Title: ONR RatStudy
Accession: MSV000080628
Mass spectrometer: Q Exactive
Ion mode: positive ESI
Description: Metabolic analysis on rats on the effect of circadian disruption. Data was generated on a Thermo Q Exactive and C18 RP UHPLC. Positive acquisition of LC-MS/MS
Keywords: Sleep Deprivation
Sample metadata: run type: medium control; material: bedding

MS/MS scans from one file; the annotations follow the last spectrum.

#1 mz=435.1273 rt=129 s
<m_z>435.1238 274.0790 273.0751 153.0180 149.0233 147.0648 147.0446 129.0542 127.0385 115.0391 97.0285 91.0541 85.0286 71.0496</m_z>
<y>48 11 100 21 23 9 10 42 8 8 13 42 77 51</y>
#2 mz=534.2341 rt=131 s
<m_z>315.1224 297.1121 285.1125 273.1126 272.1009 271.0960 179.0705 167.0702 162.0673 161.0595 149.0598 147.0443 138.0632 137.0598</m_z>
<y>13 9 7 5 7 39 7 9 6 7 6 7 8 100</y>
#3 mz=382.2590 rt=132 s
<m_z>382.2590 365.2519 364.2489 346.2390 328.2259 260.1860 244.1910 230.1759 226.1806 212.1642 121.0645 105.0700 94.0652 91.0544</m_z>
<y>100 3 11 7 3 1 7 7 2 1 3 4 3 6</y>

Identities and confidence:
1 (435.1273): Fragments: 273.0751 C15H13O5+, 91.0541 C7H7+, 85.0286 C4H5O2+, 71.0496 C4H7O+. Likely formula C21H22O10 ([M+H]+, ion C21H23O10+).
2 (534.2341): Main product ions: 315.1224 C18H19O5+, 271.0960 C16H15O4+, 137.0598 C8H9O2+. Likely formula C27H32O10 ([M+NH4]+, ion C27H36NO10+). Likely class: Dibenzylbutane lignans.
Candidates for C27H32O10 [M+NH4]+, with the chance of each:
  COc1cc(C(O)C(CO)Oc2ccc(C(O)C(CO)c3ccc(O)c(OC)c3)cc2OC)ccc1O 0.44
  COc1cc(C(O)C(CO)Oc2ccc(C(O)C(CO)Oc3ccccc3OC)cc2OC)ccc1O 0.06
  not listed 0.50
3 (382.2590): Assigned ions: 364.2489 C21H34NO4+, 346.2390 C21H32NO3+, 244.1910 C13H26NO3+, 230.1759 C12H24NO3+. Likely formula C21H35NO5 ([M+H]+, ion C21H36NO5+).
